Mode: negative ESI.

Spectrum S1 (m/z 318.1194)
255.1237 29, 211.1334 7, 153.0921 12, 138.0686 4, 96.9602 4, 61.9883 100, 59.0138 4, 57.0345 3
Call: The ion is C13H20NO8-. Confidence 0.98. Energy setting: 27.5.
Peak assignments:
- 153.0921 C9H13O2-

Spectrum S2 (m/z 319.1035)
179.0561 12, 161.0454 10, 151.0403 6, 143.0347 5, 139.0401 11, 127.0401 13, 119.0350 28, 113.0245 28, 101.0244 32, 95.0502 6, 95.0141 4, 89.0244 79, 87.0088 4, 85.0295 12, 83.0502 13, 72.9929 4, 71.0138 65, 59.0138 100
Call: Level 3: related to the [M-H]- ion of 2-methylidene-4-[(2R,3R,4S,5S,6R)-3,4,5-trihydroxy-6-(hydroxymethyl)oxan-2-yl]oxybutanoic acid, C=C(CCOC1OC(CO)C(O)C(O)C1O)C(=O)O, with +C2H2O (+42.0106 Da). So [M-H]- of C13H20O9. Likely change: an acetyl group added. The formula is firmer than the structure. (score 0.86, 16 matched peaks). Energy setting: 27.5.
Peak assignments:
- 59.0138 C2H3O2-
- 71.0138 C3H3O2-
- 72.9929 C2HO3-
- 85.0295 C4H5O2-
- 87.0088 C3H3O3-
- 89.0244 C3H5O3-
- 95.0141 C5H3O2-
- 101.0244 C4H5O3-
- 113.0245 C5H5O3-
- 119.0350 C4H7O4-
- 127.0401 C6H7O3-
- 139.0401 C7H7O3-
- 143.0347 C6H7O4-
- 161.0454 C6H9O5-

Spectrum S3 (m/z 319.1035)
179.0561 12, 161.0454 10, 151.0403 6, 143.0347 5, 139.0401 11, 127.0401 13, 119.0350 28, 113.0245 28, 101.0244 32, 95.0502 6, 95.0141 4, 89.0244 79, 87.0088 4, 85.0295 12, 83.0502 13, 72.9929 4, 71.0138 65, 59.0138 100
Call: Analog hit: 2-methylidene-4-[(2R,3R,4S,5S,6R)-3,4,5-trihydroxy-6-(hydroxymethyl)oxan-2-yl]oxybutanoic acid | C=C(CCOC1OC(CO)C(O)C(O)C1O)C(=O)O | [M-H]- | delta +42.0106 | +C2H2O. So [M-H]- of C13H20O9. Probably an acetyl group added; the site is not known. The formula is firmer than the structure. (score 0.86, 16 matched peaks). Energy setting: 27.5.
Peak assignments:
- 59.0138 C2H3O2-
- 71.0138 C3H3O2-
- 72.9929 C2HO3-
- 85.0295 C4H5O2-
- 87.0088 C3H3O3-
- 89.0244 C3H5O3-
- 95.0141 C5H3O2-
- 101.0244 C4H5O3-
- 113.0245 C5H5O3-
- 119.0350 C4H7O4-
- 127.0401 C6H7O3-
- 139.0401 C7H7O3-
- 143.0347 C6H7O4-
- 161.0454 C6H9O5-

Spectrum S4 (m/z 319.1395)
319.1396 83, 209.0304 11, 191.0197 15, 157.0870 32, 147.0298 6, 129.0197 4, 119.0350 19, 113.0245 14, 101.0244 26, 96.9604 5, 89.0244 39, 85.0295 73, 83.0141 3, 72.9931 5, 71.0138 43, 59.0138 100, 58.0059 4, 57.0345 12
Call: Likely formula C14H24O8 ([M-H]-, ion C14H23O8-). Confidence 0.97. Energy setting: 27.5.
Peak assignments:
- 57.0345 C3H5O-
- 59.0138 C2H3O2-
- 71.0138 C3H3O2-
- 72.9931 C2HO3-
- 85.0295 C4H5O2-
- 89.0244 C3H5O3-
- 101.0244 C4H5O3-
- 113.0245 C5H5O3-
- 119.0350 C4H7O4-
- 147.0298 C5H7O5-
- 157.0870 C8H13O3-
- 191.0197 C6H7O7-
- 209.0304 C6H9O8-
- 319.1396 precursor

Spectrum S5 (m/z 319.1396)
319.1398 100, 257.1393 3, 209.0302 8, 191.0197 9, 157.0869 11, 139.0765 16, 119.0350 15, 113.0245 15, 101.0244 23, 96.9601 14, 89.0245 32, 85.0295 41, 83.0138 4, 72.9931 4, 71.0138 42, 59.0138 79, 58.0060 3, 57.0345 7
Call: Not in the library, but it fragments like Hydroxytyrosol 1-O-glucoside (OCC1OC(OCCc2ccc(O)c(O)c2)C(O)C(O)C1O) offset by +4.0313 = +H4. Formula C14H24O8, [M-H]-. Most simply four more hydrogens, position undetermined. The scaffold is a hypothesis. Energy setting: 27.5.
Peak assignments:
- 57.0345 C3H5O-
- 59.0138 C2H3O2-
- 71.0138 C3H3O2-
- 72.9931 C2HO3-
- 83.0138 C4H3O2-
- 85.0295 C4H5O2-
- 89.0245 C3H5O3-
- 101.0244 C4H5O3-
- 113.0245 C5H5O3-
- 119.0350 C4H7O4-
- 139.0765 C8H11O2-
- 157.0869 C8H13O3-
- 319.1398 precursor

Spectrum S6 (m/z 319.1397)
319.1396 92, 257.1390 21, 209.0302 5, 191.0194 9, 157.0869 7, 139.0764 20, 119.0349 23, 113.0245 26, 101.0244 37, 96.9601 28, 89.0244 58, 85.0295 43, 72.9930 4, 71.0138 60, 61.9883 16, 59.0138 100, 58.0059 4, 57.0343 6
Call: The ion is C14H23O8-. Confidence 1.00. Energy setting: 27.5.
Peak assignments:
- 57.0343 C3H5O-
- 59.0138 C2H3O2-
- 71.0138 C3H3O2-
- 72.9930 C2HO3-
- 85.0295 C4H5O2-
- 89.0244 C3H5O3-
- 101.0244 C4H5O3-
- 113.0245 C5H5O3-
- 119.0349 C4H7O4-
- 139.0764 C8H11O2-
- 157.0869 C8H13O3-
- 191.0194 C6H7O7-
- 209.0302 C6H9O8-
- 319.1396 precursor

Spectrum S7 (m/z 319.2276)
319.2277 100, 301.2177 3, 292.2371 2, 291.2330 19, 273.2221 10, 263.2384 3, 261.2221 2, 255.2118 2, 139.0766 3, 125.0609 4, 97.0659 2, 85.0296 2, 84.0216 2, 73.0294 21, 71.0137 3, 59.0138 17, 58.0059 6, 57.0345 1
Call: The ion is C20H31O3-. Confidence 1.00. Energy setting: 27.5.
Peak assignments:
- 57.0345 C3H5O-
- 59.0138 C2H3O2-
- 71.0137 C3H3O2-
- 73.0294 C3H5O2-
- 85.0296 C4H5O2-
- 97.0659 C6H9O-
- 125.0609 C7H9O2-
- 139.0766 C8H11O2-
- 255.2118 C19H27-
- 263.2384 C18H31O-
- 291.2330 C19H31O2-
- 301.2177 C20H29O2-
- 319.2277 precursor

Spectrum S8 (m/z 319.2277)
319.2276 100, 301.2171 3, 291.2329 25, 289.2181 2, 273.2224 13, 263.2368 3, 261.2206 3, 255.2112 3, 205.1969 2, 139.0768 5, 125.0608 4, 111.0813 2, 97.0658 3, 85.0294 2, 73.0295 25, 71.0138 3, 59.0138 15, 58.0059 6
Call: The ion is C20H31O3-. Confidence 1.00. Energy setting: 27.5.
Peak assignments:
- 59.0138 C2H3O2-
- 71.0138 C3H3O2-
- 73.0295 C3H5O2-
- 85.0294 C4H5O2-
- 97.0658 C6H9O-
- 111.0813 C7H11O-
- 125.0608 C7H9O2-
- 139.0768 C8H11O2-
- 205.1969 C15H25-
- 273.2224 C19H29O-
- 289.2181 C19H29O2-
- 291.2329 C19H31O2-
- 301.2171 C20H29O2-
- 319.2276 precursor

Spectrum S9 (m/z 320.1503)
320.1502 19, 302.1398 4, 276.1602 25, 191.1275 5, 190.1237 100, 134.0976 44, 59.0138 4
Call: Likely formula C17H23NO5 ([M-H]-, ion C17H22NO5-). Class: Carboxylic acids and derivatives. Confidence 0.99. Energy setting: 27.5.
Peak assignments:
- 134.0976 C9H12N-
- 190.1237 C12H16NO-
- 302.1398 C17H20NO4-
- 320.1502 precursor

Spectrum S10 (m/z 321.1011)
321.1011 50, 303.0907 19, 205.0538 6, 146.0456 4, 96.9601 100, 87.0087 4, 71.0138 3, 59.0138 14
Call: Likely formula C13H22O7S ([M-H]-, ion C13H21O7S-). Confidence 0.92. Energy setting: 27.5.
Peak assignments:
- 59.0138 C2H3O2-
- 87.0087 C3H3O3-
- 96.9601 HO4S-
- 205.0538 C8H13O4S-
- 303.0907 C13H19O6S-
- 321.1011 precursor

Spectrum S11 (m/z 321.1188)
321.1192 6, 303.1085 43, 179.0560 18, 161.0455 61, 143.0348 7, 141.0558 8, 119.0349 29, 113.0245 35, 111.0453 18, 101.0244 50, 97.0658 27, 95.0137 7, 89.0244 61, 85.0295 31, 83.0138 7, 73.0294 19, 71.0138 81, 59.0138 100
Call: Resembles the [M-H]- spectrum of 2-methylidene-4-[(2R,3R,4S,5S,6R)-3,4,5-trihydroxy-6-(hydroxymethyl)oxan-2-yl]oxybutanoic acid (C=C(CCOC1OC(CO)C(O)C(O)C1O)C(=O)O, m/z 277.0929); the precursor differs by +C2H4O. Formula C13H22O9, [M-H]-. The scaffold is a hypothesis. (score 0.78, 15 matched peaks). Energy setting: 27.5.
Peak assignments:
- 59.0138 C2H3O2-
- 71.0138 C3H3O2-
- 73.0294 C3H5O2-
- 83.0138 C4H3O2-
- 85.0295 C4H5O2-
- 89.0244 C3H5O3-
- 95.0137 C5H3O2-
- 101.0244 C4H5O3-
- 113.0245 C5H5O3-
- 119.0349 C4H7O4-
- 141.0558 C7H9O3-
- 143.0348 C6H7O4-
- 321.1192 precursor

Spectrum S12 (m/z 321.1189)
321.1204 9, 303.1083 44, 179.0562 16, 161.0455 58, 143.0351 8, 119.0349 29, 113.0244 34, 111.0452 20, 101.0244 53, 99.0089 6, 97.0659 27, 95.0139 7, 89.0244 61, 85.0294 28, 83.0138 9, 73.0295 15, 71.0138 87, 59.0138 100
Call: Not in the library, but it fragments like 2-methylidene-4-[(2R,3R,4S,5S,6R)-3,4,5-trihydroxy-6-(hydroxymethyl)oxan-2-yl]oxybutanoic acid (C=C(CCOC1OC(CO)C(O)C(O)C1O)C(=O)O) offset by +44.0262 = +C2H4O. Formula C13H22O9, [M-H]-. The scaffold is a hypothesis. Energy setting: 27.5.
Peak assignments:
- 59.0138 C2H3O2-
- 71.0138 C3H3O2-
- 73.0295 C3H5O2-
- 83.0138 C4H3O2-
- 85.0294 C4H5O2-
- 89.0244 C3H5O3-
- 95.0139 C5H3O2-
- 99.0089 C4H3O3-
- 101.0244 C4H5O3-
- 113.0244 C5H5O3-
- 119.0349 C4H7O4-
- 143.0351 C6H7O4-
- 321.1204 precursor

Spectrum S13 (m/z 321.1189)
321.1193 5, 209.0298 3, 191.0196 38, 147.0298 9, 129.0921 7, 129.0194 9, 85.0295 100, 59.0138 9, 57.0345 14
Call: Likely formula C13H22O9 ([M-H]-, ion C13H21O9-). Confidence 0.99. Energy setting: 27.5.
Structure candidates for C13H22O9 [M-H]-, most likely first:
- 15% CCCCCCC(=O)OC(C(=O)O)C(O)C(O)C(O)C(=O)O (in silico)
- 85% not listed
Peak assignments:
- 57.0345 C3H5O-
- 59.0138 C2H3O2-
- 85.0295 C4H5O2-
- 129.0194 C5H5O4-
- 129.0921 C7H13O2-
- 147.0298 C5H7O5-
- 191.0196 C6H7O7-
- 321.1193 precursor

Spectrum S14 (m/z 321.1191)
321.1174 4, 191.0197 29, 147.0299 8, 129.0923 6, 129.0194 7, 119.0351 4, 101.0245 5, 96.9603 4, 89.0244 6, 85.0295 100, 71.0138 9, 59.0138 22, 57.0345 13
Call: Likely formula C13H22O9 ([M-H]-, ion C13H21O9-). Confidence 0.99. Energy setting: 27.5.
Structure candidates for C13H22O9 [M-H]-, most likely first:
- 15% CCCCCCC(=O)OC(C(=O)O)C(O)C(O)C(O)C(=O)O (in silico)
- 85% not listed
Peak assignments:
- 57.0345 C3H5O-
- 59.0138 C2H3O2-
- 71.0138 C3H3O2-
- 85.0295 C4H5O2-
- 89.0244 C3H5O3-
- 101.0245 C4H5O3-
- 129.0194 C5H5O4-
- 129.0923 C7H13O2-
- 147.0299 C5H7O5-
- 191.0197 C6H7O7-
- 321.1174 precursor

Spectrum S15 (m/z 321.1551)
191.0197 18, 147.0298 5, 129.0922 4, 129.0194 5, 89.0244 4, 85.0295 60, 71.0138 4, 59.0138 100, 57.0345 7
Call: Likely formula C14H26O8 ([M-H]-, ion C14H25O8-). Class: Fatty Acyls. Confidence 0.93. Energy setting: 27.5.
Peak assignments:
- 57.0345 C3H5O-
- 59.0138 C2H3O2-
- 71.0138 C3H3O2-
- 85.0295 C4H5O2-
- 89.0244 C3H5O3-
- 129.0194 C5H5O4-
- 147.0298 C5H7O5-
- 191.0197 C6H7O7-

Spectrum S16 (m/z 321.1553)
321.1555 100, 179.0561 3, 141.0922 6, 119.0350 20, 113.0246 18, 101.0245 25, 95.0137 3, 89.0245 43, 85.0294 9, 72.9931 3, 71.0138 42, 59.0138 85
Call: Likely formula C14H26O8 ([M-H]-, ion C14H25O8-). Confidence 0.99. Energy setting: 27.5.
Peak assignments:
- 59.0138 C2H3O2-
- 71.0138 C3H3O2-
- 85.0294 C4H5O2-
- 89.0245 C3H5O3-
- 101.0245 C4H5O3-
- 113.0246 C5H5O3-
- 119.0350 C4H7O4-
- 141.0922 C8H13O2-
- 321.1555 precursor

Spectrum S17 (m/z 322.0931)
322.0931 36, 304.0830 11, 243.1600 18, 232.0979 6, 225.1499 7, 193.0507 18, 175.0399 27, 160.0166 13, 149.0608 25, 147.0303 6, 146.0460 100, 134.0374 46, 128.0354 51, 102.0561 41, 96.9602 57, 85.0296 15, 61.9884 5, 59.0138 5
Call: The ion is C15H16NO7-. Class: Carboxylic acids and derivatives. Confidence 1.00. Energy setting: 27.5.
Peak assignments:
- 59.0138 C2H3O2-
- 85.0296 C4H5O2-
- 102.0561 C4H8NO2-
- 128.0354 C5H6NO3-
- 134.0374 C8H6O2-•
- 146.0460 C5H8NO4-
- 147.0303 C5H7O5-
- 149.0608 C9H9O2-
- 175.0399 C10H7O3-
- 193.0507 C10H9O4-
- 232.0979 C13H14NO3-
- 304.0830 C15H14NO6-
- 322.0931 precursor

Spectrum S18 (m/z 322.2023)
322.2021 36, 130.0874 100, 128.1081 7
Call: Likely formula C18H29NO4 ([M-H]-, ion C18H28NO4-). Class: Carboxylic acids and derivatives. Confidence 0.98. Energy setting: 27.5.
Structure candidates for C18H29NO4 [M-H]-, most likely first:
- 30% JA-L-Ile, CCC=CCC1C(=O)CCC1CC(=O)NC(C(=O)O)C(C)CC
- 13% CCC=CCC1C(=O)CCC1CC(=O)NC(CC(C)C)C(=O)O
- 57% not listed
Peak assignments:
- 128.1081 C7H14NO-
- 130.0874 C6H12NO2-
- 322.2021 precursor

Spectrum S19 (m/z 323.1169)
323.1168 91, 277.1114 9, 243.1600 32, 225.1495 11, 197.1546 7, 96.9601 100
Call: The ion is C13H23O7S-. Confidence 0.98. Energy setting: 27.5.
Peak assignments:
- 96.9601 HO4S-
- 197.1546 C12H21O2-
- 225.1495 C13H21O3-
- 243.1600 C13H23O4-
- 277.1114 C12H21O5S-
- 323.1168 precursor

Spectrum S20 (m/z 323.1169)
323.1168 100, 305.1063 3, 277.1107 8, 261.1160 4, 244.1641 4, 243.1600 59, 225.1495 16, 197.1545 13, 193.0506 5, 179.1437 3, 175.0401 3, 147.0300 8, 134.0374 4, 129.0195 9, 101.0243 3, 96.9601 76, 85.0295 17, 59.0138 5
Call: The ion is C13H23O7S-. Confidence 0.98. Energy setting: 27.5.
Peak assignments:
- 59.0138 C2H3O2-
- 85.0295 C4H5O2-
- 96.9601 HO4S-
- 101.0243 C4H5O3-
- 129.0195 C5H5O4-
- 147.0300 C5H7O5-
- 175.0401 C10H7O3-
- 179.1437 C12H19O-
- 193.0506 C10H9O4-
- 197.1545 C12H21O2-
- 225.1495 C13H21O3-
- 243.1600 C13H23O4-
- 323.1168 precursor

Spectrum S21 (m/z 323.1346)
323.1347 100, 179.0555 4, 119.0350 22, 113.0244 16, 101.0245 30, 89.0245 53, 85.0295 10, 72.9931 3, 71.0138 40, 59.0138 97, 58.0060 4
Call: Likely formula C13H24O9 ([M-H]-, ion C13H23O9-). Confidence 0.97. Energy setting: 27.5.
Peak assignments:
- 59.0138 C2H3O2-
- 71.0138 C3H3O2-
- 85.0295 C4H5O2-
- 89.0245 C3H5O3-
- 101.0245 C4H5O3-
- 113.0244 C5H5O3-
- 119.0350 C4H7O4-
- 323.1347 precursor

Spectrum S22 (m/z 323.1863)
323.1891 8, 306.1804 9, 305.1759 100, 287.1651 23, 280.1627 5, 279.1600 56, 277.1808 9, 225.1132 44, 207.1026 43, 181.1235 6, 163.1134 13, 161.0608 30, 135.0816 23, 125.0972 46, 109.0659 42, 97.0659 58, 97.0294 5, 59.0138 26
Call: The ion is C18H27O5-. Confidence 1.00. Energy setting: 27.5.
Peak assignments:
- 59.0138 C2H3O2-
- 97.0294 C5H5O2-
- 97.0659 C6H9O-
- 109.0659 C7H9O-
- 125.0972 C8H13O-
- 135.0816 C9H11O-
- 161.0608 C10H9O2-
- 163.1134 C11H15O-
- 181.1235 C11H17O2-
- 207.1026 C12H15O3-
- 225.1132 C12H17O4-
- 277.1808 C17H25O3-
- 279.1600 C16H23O4-
- 287.1651 C18H23O3-
- 305.1759 C18H25O4-
- 323.1891 precursor

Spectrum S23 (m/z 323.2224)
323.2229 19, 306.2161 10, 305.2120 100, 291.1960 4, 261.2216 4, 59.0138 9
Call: Likely formula C19H32O4 ([M-H]-, ion C19H31O4-). Confidence 0.98. Energy setting: 27.5.
Peak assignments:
- 59.0138 C2H3O2-
- 305.2120 C19H29O3-
- 323.2229 precursor

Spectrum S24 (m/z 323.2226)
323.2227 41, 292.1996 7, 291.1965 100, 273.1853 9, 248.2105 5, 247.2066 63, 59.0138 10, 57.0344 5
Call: Likely formula C19H32O4 ([M-H]-, ion C19H31O4-). Confidence 0.95. Energy setting: 27.5.
Peak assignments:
- 57.0344 C3H5O-
- 59.0138 C2H3O2-
- 247.2066 C17H27O-
- 291.1965 C18H27O3-
- 323.2227 precursor

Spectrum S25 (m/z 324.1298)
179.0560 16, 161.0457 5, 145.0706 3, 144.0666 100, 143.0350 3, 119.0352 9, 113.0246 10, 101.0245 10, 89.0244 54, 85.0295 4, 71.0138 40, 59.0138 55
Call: The ion is C12H22NO9-. Confidence 0.94. Energy setting: 27.5.
Peak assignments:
- 59.0138 C2H3O2-
- 71.0138 C3H3O2-
- 89.0244 C3H5O3-
- 101.0245 C4H5O3-
- 113.0246 C5H5O3-
- 119.0352 C4H7O4-
- 144.0666 C6H10NO3-
- 161.0457 C6H9O5-
- 179.0560 C6H11O6-

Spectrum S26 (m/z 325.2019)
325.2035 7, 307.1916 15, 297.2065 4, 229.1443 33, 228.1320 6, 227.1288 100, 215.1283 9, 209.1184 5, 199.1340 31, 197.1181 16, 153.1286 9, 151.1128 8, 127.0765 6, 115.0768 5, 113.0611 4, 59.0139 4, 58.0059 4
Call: Likely formula C18H30O5 ([M-H]-, ion C18H29O5-). Class: Fatty Acyls. Confidence 0.99. Energy setting: 27.5.
Peak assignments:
- 115.0768 C6H11O2-
- 127.0765 C7H11O2-
- 151.1128 C10H15O-
- 153.1286 C10H17O-
- 197.1181 C11H17O3-
- 199.1340 C11H19O3-
- 209.1184 C12H17O3-
- 227.1288 C12H19O4-
- 229.1443 C12H21O4-
- 307.1916 C18H27O4-
- 325.2035 precursor

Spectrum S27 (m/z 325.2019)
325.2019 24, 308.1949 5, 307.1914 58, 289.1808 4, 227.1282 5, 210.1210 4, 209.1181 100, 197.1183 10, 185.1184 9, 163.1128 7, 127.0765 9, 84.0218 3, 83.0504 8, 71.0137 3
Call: Likely formula C18H30O5 ([M-H]-, ion C18H29O5-). Confidence 0.99. Energy setting: 27.5.
Peak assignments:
- 83.0504 C5H7O-
- 127.0765 C7H11O2-
- 163.1128 C11H15O-
- 185.1184 C10H17O3-
- 197.1183 C11H17O3-
- 209.1181 C12H17O3-
- 307.1914 C18H27O4-
- 325.2019 precursor

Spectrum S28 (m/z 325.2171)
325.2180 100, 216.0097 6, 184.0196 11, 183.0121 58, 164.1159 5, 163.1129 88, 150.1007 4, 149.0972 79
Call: Likely formula C22H30O2 ([M-H]-, ion C22H29O2-). Confidence 0.99. Energy setting: 27.5.
Structure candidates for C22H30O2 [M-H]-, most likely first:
- 19% Cc1cc(Cc2cc(C)cc(C(C)(C)C)c2O)c(O)c(C(C)C)c1
- 5% Cc1cc(Cc2cccc(C(C)(C)C)c2O)c(O)c(C(C)(C)C)c1
- 4% Cc1cc(Cc2cc(C(C)(C)C)ccc2O)c(O)c(C(C)(C)C)c1
- 3% Cc1cc(O)c(C(C)C)cc1Cc1cc(C(C)(C)C)c(O)cc1C
- 3% Cc1cc(C(C)(C)C)cc(Cc2cc(C(C)(C)C)ccc2O)c1O (in silico)
- 66% not listed
Peak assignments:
- 149.0972 C10H13O-
- 163.1129 C11H15O-
- 325.2180 precursor

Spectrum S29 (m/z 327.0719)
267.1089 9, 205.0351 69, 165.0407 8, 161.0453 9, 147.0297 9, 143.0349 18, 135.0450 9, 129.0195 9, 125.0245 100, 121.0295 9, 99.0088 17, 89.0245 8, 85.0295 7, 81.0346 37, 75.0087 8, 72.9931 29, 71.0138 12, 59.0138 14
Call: Likely formula C14H16O9 ([M-H]-, ion C14H15O9-). Confidence 0.98. Energy setting: 27.5.
Peak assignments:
- 59.0138 C2H3O2-
- 71.0138 C3H3O2-
- 72.9931 C2HO3-
- 75.0087 C2H3O3-
- 81.0346 C5H5O-
- 85.0295 C4H5O2-
- 89.0245 C3H5O3-
- 99.0088 C4H3O3-
- 121.0295 C7H5O2-
- 125.0245 C6H5O3-
- 129.0195 C5H5O4-
- 135.0450 C8H7O2-
- 143.0349 C6H7O4-
- 147.0297 C5H7O5-
- 161.0453 C6H9O5-
- 165.0407 C5H9O6-
- 205.0351 C7H9O7-

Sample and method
Study organism: Melia azedarach
Mass spectrometer: Q Exactive
Data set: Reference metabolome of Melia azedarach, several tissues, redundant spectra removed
